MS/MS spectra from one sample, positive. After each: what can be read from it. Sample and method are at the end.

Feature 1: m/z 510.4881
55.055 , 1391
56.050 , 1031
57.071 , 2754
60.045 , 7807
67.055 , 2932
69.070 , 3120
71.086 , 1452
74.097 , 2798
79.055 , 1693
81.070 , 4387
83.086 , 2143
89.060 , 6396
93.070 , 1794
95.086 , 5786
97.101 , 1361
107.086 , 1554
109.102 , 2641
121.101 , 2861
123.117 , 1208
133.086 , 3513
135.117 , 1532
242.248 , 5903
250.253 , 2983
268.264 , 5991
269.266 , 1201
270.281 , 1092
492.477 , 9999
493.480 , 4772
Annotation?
Ion formula C32H64NO3+; adduct and structure open. Class: Sphingolipids. Estimated probability 1.00. RT 11.7 min.
Peak assignments: m/z 55.055 C4H7+; m/z 56.050 C3H6N+; m/z 57.071 C4H9+; m/z 60.045 C2H6NO+; m/z 67.055 C5H7+; m/z 69.070 C5H9+; m/z 71.086 C5H11+; m/z 74.097 C4H12N+; m/z 79.055 C6H7+; m/z 81.070 C6H9+; m/z 83.086 C6H11+; m/z 93.070 C7H9+; m/z 95.086 C7H11+; m/z 97.101 C7H13+; m/z 107.086 C8H11+; m/z 109.102 C8H13+; m/z 242.248 C15H32NO+; m/z 250.253 C17H32N+; m/z 268.264 C17H34NO+; m/z 492.477 C32H62NO2+ (H2O lost)

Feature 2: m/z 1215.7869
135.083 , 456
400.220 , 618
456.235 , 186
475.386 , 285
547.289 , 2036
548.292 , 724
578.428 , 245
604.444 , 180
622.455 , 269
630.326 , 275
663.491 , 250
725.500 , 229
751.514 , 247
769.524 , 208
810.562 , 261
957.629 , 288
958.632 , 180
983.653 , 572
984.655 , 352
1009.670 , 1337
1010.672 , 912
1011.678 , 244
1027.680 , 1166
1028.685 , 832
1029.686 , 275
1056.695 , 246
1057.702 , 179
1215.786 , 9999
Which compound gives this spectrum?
No confident match or formula. RT 11.8 min.

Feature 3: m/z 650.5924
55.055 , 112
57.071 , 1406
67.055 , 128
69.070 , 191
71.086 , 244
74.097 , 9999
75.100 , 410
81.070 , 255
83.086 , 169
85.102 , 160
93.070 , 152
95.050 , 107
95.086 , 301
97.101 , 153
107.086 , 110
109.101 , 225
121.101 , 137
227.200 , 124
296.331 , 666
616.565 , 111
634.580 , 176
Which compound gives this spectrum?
No annotation. RT 11.9 min.

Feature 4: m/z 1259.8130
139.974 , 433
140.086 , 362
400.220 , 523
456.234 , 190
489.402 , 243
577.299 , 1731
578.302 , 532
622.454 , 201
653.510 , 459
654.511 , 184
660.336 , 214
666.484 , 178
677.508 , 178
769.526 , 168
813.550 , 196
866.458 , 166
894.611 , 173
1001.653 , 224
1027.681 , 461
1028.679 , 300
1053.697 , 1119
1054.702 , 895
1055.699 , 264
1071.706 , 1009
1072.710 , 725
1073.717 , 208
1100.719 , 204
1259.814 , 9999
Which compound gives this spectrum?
Unknown. RT 11.8 min.

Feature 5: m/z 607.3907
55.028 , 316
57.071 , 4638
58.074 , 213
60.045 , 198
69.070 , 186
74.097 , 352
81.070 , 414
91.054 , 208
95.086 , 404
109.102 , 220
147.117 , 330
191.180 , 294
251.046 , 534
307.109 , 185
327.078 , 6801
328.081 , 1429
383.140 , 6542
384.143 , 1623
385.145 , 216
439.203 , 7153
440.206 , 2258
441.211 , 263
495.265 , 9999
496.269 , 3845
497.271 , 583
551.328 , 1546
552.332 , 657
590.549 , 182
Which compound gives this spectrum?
Likely formula C38H55O4P ([M+H]+, ion C38H56O4P+). Class: Organic phosphoric acids and derivatives. Estimated probability 0.93. RT 11.8 min.
Peak assignments: m/z 57.071 C4H9+; m/z 81.070 C6H9+; m/z 95.086 C7H11+; m/z 251.046 C12H12O4P+; m/z 327.078 C18H16O4P+; m/z 383.140 C22H24O4P+; m/z 439.203 C26H32O4P+; m/z 495.265 C30H40O4P+; m/z 551.328 C34H48O4P+ (C4H8 lost)
Possible structures for C38H55O4P [M+H]+ (probability): 15% CC(C)(C)c1ccc(OP(=O)(Oc2ccc(C(C)(C)C)cc2C(C)(C)C)Oc2ccc(C(C)(C)C)cc2C(C)(C)C)cc1 (in silico); 14% (2-tert-butylphenyl) bis(2,4-ditert-butylphenyl) phosphate, CC(C)(C)c1ccc(OP(=O)(Oc2ccccc2C(C)(C)C)Oc2ccc(C(C)(C)C)cc2C(C)(C)C)c(C(C)(C)C)c1; 71% none of these

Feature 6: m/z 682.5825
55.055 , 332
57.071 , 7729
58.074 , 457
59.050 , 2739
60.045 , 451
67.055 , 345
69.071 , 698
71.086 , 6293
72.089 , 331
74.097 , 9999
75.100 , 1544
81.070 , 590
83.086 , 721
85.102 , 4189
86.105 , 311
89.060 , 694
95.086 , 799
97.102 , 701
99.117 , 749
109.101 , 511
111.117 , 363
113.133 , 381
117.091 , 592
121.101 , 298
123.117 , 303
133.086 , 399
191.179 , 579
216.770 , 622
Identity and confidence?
Ion formula C37H80NO9+; adduct and structure open. Class: Organooxygen compounds. Estimated probability 0.93. RT 11.8 min.
Peak assignments: m/z 57.071 C4H9+; m/z 59.050 C3H7O+; m/z 69.071 C5H9+; m/z 71.086 C5H11+; m/z 81.070 C6H9+; m/z 83.086 C6H11+; m/z 85.102 C6H13+; m/z 95.086 C7H11+; m/z 97.102 C7H13+; m/z 99.117 C7H15+; m/z 109.101 C8H13+; m/z 117.091 C6H13O2+; m/z 191.179 C14H23+

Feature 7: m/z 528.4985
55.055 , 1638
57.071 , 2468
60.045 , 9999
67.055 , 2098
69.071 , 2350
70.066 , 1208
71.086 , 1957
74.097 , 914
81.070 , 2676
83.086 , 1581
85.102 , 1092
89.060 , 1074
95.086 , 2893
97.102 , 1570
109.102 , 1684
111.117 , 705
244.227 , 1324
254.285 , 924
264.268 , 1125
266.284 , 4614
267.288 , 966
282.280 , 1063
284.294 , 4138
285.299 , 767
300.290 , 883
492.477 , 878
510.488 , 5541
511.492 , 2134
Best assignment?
Ion formula C32H66NO4+; adduct and structure open. This ion alone may not settle the call. Estimated probability 0.90. RT 11.8 min.
Peak assignments: m/z 55.055 C4H7+; m/z 57.071 C4H9+; m/z 60.045 C2H6NO+; m/z 67.055 C5H7+; m/z 69.071 C5H9+; m/z 70.066 C4H8N+; m/z 71.086 C5H11+; m/z 74.097 C4H12N+; m/z 81.070 C6H9+; m/z 83.086 C6H11+; m/z 85.102 C6H13+; m/z 95.086 C7H11+; m/z 97.102 C7H13+; m/z 109.102 C8H13+; m/z 111.117 C8H15+; m/z 244.227 C14H30NO2+; m/z 254.285 C17H36N+; m/z 266.284 C18H36N+; m/z 282.280 C18H36NO+; m/z 284.294 C18H38NO+; m/z 300.290 C18H38NO2+; m/z 492.477 C32H62NO2+ (2 H2O lost); m/z 510.488 C32H64NO3+ (H2O lost)

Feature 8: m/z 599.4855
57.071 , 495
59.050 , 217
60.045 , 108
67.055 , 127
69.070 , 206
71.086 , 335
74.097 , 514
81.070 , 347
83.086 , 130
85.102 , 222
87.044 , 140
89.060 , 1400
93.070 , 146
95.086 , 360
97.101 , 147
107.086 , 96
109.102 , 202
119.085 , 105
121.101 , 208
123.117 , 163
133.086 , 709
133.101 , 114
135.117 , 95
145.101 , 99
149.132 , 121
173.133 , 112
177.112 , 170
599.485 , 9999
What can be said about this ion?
Likely formula C33H68O7 ([M+Na]+, ion C33H68NaO7+). Class: Organooxygen compounds. This ion alone may not settle the call. Estimated probability 0.91. RT 11.9 min.
Peak assignments: m/z 57.071 C4H9+; m/z 59.050 C3H7O+; m/z 67.055 C5H7+; m/z 69.070 C5H9+; m/z 71.086 C5H11+; m/z 81.070 C6H9+; m/z 83.086 C6H11+; m/z 85.102 C6H13+; m/z 87.044 C4H7O2+; m/z 93.070 C7H9+; m/z 95.086 C7H11+; m/z 97.101 C7H13+; m/z 107.086 C8H11+; m/z 109.102 C8H13+; m/z 119.085 C9H11+; m/z 149.132 C11H17+; m/z 599.485 C33H68NaO7+ (precursor)

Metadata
Source given for the study: environmental samples
Instrument: Q Exactive HF
Study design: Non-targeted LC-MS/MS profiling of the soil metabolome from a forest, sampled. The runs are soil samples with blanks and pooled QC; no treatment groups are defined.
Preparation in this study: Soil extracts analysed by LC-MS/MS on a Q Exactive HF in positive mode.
Material: forest soil
Method: positive mode LC-MS/MS, Q Exactive HF
Setting: forest
Study: Tuebingen Forest Soil Meta-Metabolome
Keywords: Soil, Meta-Metabolome
MassIVE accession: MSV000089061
